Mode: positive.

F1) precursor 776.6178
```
184.0727 [196] = C5H15NO4P+
385.2737 [105] = C25H37O3+
392.2925 [53]
508.2831 [7]
576.5682 [7]
605.5509 [7]
615.5666 [9]
633.5723 [11]
635.5404 [36]
731.5000 [9]
733.5073 [8]
738.6223 [20]
740.6284 [9]
756.6013 [23]
758.5727 [48]
774.1281 [9]
774.5098 [8]
774.6546 [138]
776.6063 [999]
```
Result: [M+H]+ of PC 35:0, C43H86NO8P (rule-based lipid annotation). Elutes at 438 s.

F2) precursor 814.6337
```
124.9991 [6]
184.0728 [276] = C5H15NO4P+
385.2759 [13]
392.2949 [6]
524.3663 [6]
629.5412 [10]
635.5421 [5]
673.5789 [16] = C43H77O5+
776.6132 [116] = C43H87NO8P+ (loss of C3H2)
812.0373 [29]
814.6324 [999] = precursor
```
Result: Fragments are those of a phosphatidylcholine. Mass fits PC 38:2, C46H88NO8P, as [M+H]+. Elutes at 439 s.

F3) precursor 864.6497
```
184.0732 [179] = C5H15NO4P+
679.5709 [7]
806.5721 [5]
814.6357 [201]
861.8958 [8]
862.6343 [326]
864.6488 [999] = precursor
```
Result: PC 42:5, C50H90NO8P, [M+H]+; phosphatidylcholine by its class-specific fragments. Elutes at 439 s.

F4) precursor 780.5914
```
184.0732 [43] = C5H15NO4P+
356.2920 [9]
605.5528 [155]
606.5557 [13]
607.5580 [9]
608.5580 [57] = C38H74NO4+
632.5676 [119]
639.5703 [765] = C43H75O3+
746.5728 [25]
749.5821 [71]
773.5591 [11]
773.6535 [217]
780.5905 [999] = precursor
```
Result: Composition C45H83NO7P+; not identified further. Class: Glycerophospholipids. (p = 0.97). Elutes at 441 s.

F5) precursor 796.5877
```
605.5507 [14]
632.5727 [12]
639.5729 [240] = C43H75O3+
655.5656 [960] = C43H75O4+
773.6423 [35]
780.5919 [245]
796.5857 [999] = precursor
```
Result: [M+H]+ of PE 40:4, C45H82NO8P (rule-based lipid annotation). Elutes at 441 s.

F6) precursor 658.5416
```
131.0848 [12]
145.0997 [13]
159.1155 [12]
161.1311 [11]
171.1151 [13]
185.1311 [11]
201.1628 [13]
211.1473 [13]
213.1621 [13]
215.1774 [14]
223.1478 [12]
227.1787 [27]
239.2365 [19]
257.2466 [19]
269.2261 [19]
293.2257 [84] = C22H29+
311.2369 [145] = C22H31O+
312.2844 [11]
313.2733 [983] = C19H37O3+
385.2742 [221] = C25H37O3+
548.5425 [11]
588.5308 [41]
605.3155 [126]
605.5281 [12]
623.5026 [152] = C41H67O4+ (loss of H2O + NH3)
641.5139 [245] = C41H69O5+ (loss of NH3)
653.6548 [78]
658.5402 [999] = precursor
```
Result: diacylglycerol; DG 16:0_22:6; C41H68O5; [M+NH4]+. Elutes at 443 s.

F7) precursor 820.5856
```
131.0839 [8]
171.1162 [11]
173.1326 [9]
184.0727 [25]
185.1345 [10]
199.1465 [10]
201.1608 [11]
209.1310 [11]
211.1484 [9]
213.1631 [8]
223.1461 [9]
227.1812 [14]
239.2360 [17]
257.2484 [20]
269.2260 [13]
293.2264 [41] = C22H29+
311.2359 [54] = C22H31O+
313.2740 [684] = C19H37O3+
369.3406 [8]
385.2737 [142] = C25H37O3+
605.3143 [11]
623.5027 [107]
641.5123 [133]
653.6450 [9]
658.5410 [466] = C41H72NO5+
679.5649 [678] = C45H75O4+
762.5972 [132]
820.5858 [999] = precursor
```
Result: PE 42:6, C47H82NO8P, [M+H]+; phosphatidylethanolamine by its class-specific fragments. Elutes at 443 s.

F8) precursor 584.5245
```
121.0280 [94] = C7H5O2+
149.0232 [999]
205.0877 [11]
219.2120 [12]
237.2194 [15]
239.2364 [15]
279.1606 [11]
285.2387 [12]
311.2580 [372] = C19H35O3+
313.2738 [659] = C19H37O3+
339.2939 [10]
549.4865 [792] = C35H65O4+ (loss of H2O + NH3)
567.5000 [69] = C35H67O5+ (loss of NH3)
584.5273 [379] = precursor
```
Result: [M+NH4]+ of DG 16:0_16:1, C35H66O5 (rule-based lipid annotation). Elutes at 448 s.

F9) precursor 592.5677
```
250.2530 [47] = C17H32N+
262.2527 [488] = C18H32N+
280.2632 [74] = C18H34NO+
301.1421 [55]
312.3254 [15]
544.5453 [29]
556.5458 [107] = C38H70NO+ (loss of 2 H2O)
574.5559 [999] = C38H72NO2+ (loss of H2O)
579.5337 [29]
592.5674 [259] = precursor
```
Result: Composition C38H74NO3+; not identified further. (p = 1.00). Elutes at 450 s.

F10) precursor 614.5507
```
250.2524 [19] = C17H32N+
262.2530 [207] = C18H32N+
280.2626 [33] = C18H34NO+
312.3276 [5]
544.5456 [9]
556.5391 [38]
574.5568 [256] = C38H72NO2+ (loss of HNaO)
592.5667 [45]
612.5973 [6]
614.5484 [999] = precursor
```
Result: Ion C38H73NNaO3+, likely [M+Na]+ of C38H73NO3; structure open. (p = 0.95). Elutes at 451 s.

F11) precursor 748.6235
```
184.0725 [251] = C5H15NO4P+
385.2747 [5]
574.5615 [6]
607.5577 [8]
614.5499 [76] = C40H72NO3+
650.6221 [141]
652.4202 [6]
665.4667 [16]
675.5657 [45] = C39H80O6P+ (loss of C3H7NO)
689.5120 [99]
725.5294 [44]
748.6210 [999] = precursor
```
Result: Level 3: PC O-34:0 | C42H86NO7P | [M+H]+. Elutes at 451 s.

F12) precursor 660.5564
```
119.0850 [14]
131.0855 [20]
133.1012 [20]
135.1142 [17]
145.1011 [11]
147.1162 [14]
149.0224 [76] = C8H5O3+
161.1317 [12]
171.1165 [19]
173.1355 [17]
175.1477 [18]
185.1323 [18]
189.1619 [21]
203.1784 [95] = C15H23+
205.0840 [13]
259.2416 [17]
265.2501 [23]
269.2246 [128]
287.2371 [227] = C20H31O+
313.1372 [12]
313.2710 [73]
338.2174 [11]
339.2898 [989] = C21H39O3+
361.2753 [225] = C26H35N+•
387.2868 [22]
625.5107 [242]
643.5326 [375]
660.5574 [999] = precursor
```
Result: Composition C41H74NO5+; not identified further. Class: Glycerolipids. (p = 1.00). Elutes at 455 s.

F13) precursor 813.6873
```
184.0725 [264] = C5H15NO4P+
630.5483 [11]
661.5549 [7]
754.5449 [22]
759.5313 [30]
788.6686 [74]
795.6725 [18] = C47H92N2O5P+ (loss of H2O)
802.5761 [158]
811.0830 [14]
813.6802 [999] = precursor
```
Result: Level 3: SM 42:2;O2 | C47H93N2O6P | [M+H]+. Elutes at 456 s.

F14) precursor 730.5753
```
265.2528 [7]
294.3165 [11]
307.3005 [20] = C21H39O+
339.2903 [457] = C21H39O3+
364.2596 [6]
367.3198 [14]
392.2934 [233]
425.3141 [13]
442.3387 [9]
462.2990 [36] = C23H45NO6P+
466.3295 [7]
589.5562 [142] = C39H73O3+
701.4117 [23]
701.5848 [20]
712.5717 [16]
728.2527 [6]
730.5762 [999] = precursor
```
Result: Composition C41H81NO7P+; not identified further. Class: Glycerophospholipids. (p = 1.00). Elutes at 458 s.

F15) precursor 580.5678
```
250.2522 [89] = C17H32N+
252.2681 [36]
264.2672 [433] = C18H34N+
268.2655 [12]
278.2875 [15]
280.3012 [12]
281.2930 [23]
282.2784 [129] = C18H36NO+
292.2995 [56] = C20H38N+
298.3093 [10]
299.3075 [26]
301.1408 [207]
302.1436 [206]
309.3264 [27]
310.3094 [89] = C20H40NO+
327.3354 [29]
515.4139 [12]
532.5308 [146]
544.5469 [77] = C37H70NO+ (loss of 2 H2O)
547.5594 [14]
562.4018 [10]
562.5544 [999] = C37H72NO2+ (loss of H2O)
563.5382 [11]
565.3277 [10]
565.3671 [15]
565.4130 [11]
565.4799 [11]
565.5676 [360]
```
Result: Cer 18:1;O2/19:0, C37H73NO3, [M+H]+; ceramide by its class-specific fragments. Elutes at 461 s.

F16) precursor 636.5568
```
59.0638 [13]
191.1827 [13]
239.2382 [17]
253.2532 [19]
271.2406 [40] = C20H31+
289.2536 [120] = C20H33O+
300.1925 [16]
301.1411 [999]
310.3081 [14]
313.2731 [470] = C19H37O3+
337.2153 [12]
337.2767 [16]
339.2856 [18]
345.2754 [18]
352.3511 [27]
363.2892 [405] = C23H39O3+
367.2681 [19]
384.3345 [34]
413.2649 [548]
473.2685 [50]
473.3420 [13]
579.2959 [114]
579.4556 [16]
579.5335 [518] = C37H71O4+ (loss of C2H3NO)
601.5199 [446] = C39H69O4+ (loss of H2O + NH3)
618.6099 [11]
619.5251 [338]
636.5574 [666] = precursor
```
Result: Fragments are those of a diacylglycerol. Mass fits DG 16:0_20:3, C39H70O5, as [M+NH4]+. Double-bond positions are not determined. Elutes at 463 s.

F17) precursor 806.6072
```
184.0718 [136]
264.2721 [39]
307.3014 [32]
337.2766 [37]
361.2747 [24]
365.3049 [259] = C23H41O3+
387.2894 [107] = C25H39O3+
391.2851 [20]
392.2932 [369]
415.3216 [550] = C27H43O3+
420.3238 [73]
449.3427 [47]
478.3930 [68]
488.3104 [22]
534.5291 [72]
538.3317 [41]
551.5107 [22]
552.5279 [138]
573.4868 [33]
607.5677 [666]
615.5749 [90]
665.5833 [289]
697.4696 [19]
697.4998 [20]
748.5910 [721]
756.5884 [999] = C43H83NO7P+ (loss of C4H2)
```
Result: Composition C47H85NO7P+; not identified further. Class: Glycerophospholipids. (p = 0.92). Elutes at 467 s.

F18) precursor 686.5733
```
159.1165 [10]
171.1167 [11]
201.1633 [11]
211.1472 [13]
213.1621 [13]
215.1796 [13]
223.1483 [10]
227.1800 [23]
267.2683 [12]
269.2265 [16]
283.2429 [10]
285.2801 [16]
293.2271 [75] = C22H29+
311.2380 [127] = C22H31O+
341.3061 [962] = C21H41O3+
385.2754 [214]
391.2846 [23]
651.5375 [112]
668.5373 [34]
668.6367 [11]
669.5477 [234] = C43H73O5+ (loss of NH3)
686.5741 [999] = precursor
```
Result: diacylglycerol; DG 18:0_22:6; C43H72O5; [M+NH4]+. Elutes at 473 s.

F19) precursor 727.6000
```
59.0625 [121]
617.5223 [999] = C38H69N2O4+
727.5991 [602] = precursor
```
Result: Composition C45H79N2O5+; not identified further. This ion alone may not settle the call. (p = 0.91). Elutes at 477 s.

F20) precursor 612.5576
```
239.2365 [11]
252.2681 [27]
264.2696 [300] = C18H34N+
265.2584 [16]
282.2802 [39]
292.3003 [41] = C20H38N+
311.2595 [23]
313.2746 [377] = C19H37O3+
337.2766 [18]
339.2901 [356] = C21H39O3+
341.3093 [25]
546.5667 [16]
558.5657 [54]
576.5739 [614]
577.5211 [999] = C37H69O4+ (loss of H2O + NH3)
594.5823 [135]
595.5331 [59]
612.5585 [358] = precursor
```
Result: Composition C37H74NO5+; not identified further. Class: Glycerolipids. (p = 1.00). Elutes at 478 s.

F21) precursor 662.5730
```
119.0846 [10]
133.0994 [13]
171.1154 [15]
175.1472 [11]
185.1312 [14]
187.1471 [11]
189.1630 [18]
199.1469 [11]
203.1784 [81] = C15H23+
259.2411 [15]
267.2682 [14]
269.2260 [117] = C20H29+
285.2792 [13]
287.2366 [207] = C20H31O+
339.2887 [10]
341.3046 [999] = C21H41O3+
361.2736 [231] = C23H37O3+
576.5735 [16]
577.5211 [46]
602.5872 [19]
612.5558 [14]
627.5350 [177] = C41H71O4+ (loss of H2O + NH3)
645.5457 [373] = C41H73O5+ (loss of NH3)
652.5385 [14]
652.6358 [48]
662.5716 [775] = precursor
```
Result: [M+NH4]+ of DG 18:0_20:4, C41H72O5 (rule-based lipid annotation). Elutes at 479 s.

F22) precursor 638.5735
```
265.2516 [21]
313.2742 [116] = C19H37O3+
337.2737 [129] = C21H37O3+
339.2899 [497] = C21H39O3+
341.3041 [140] = C21H41O3+
352.3503 [15]
365.3051 [114] = C23H41O3+
449.3391 [84]
478.3877 [125]
492.4064 [29]
529.3708 [11]
546.4033 [14]
546.5521 [21]
603.5341 [999] = C39H71O4+ (loss of H2O + NH3)
621.3078 [29]
621.3329 [13]
621.5380 [54]
638.5737 [536] = precursor
```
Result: [M+NH4]+ of DG 18:1_18:1, C39H72O5 (rule-based lipid annotation). Elutes at 481 s.

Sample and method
Species: Mus musculus
Genotype: ABCA1/ABCG1 double knockout, macrophage specific (LysM Cre)
Method: QTOF positive mode
Material: retinal tissue
Time: 1 year old
Sex: female
Project: Metabolomics Workbench ST000681 - GNPS - Retinal tissue knockout to study efflux of cholesterol (AGCA1/G1 double KO - TY and LysM cre)
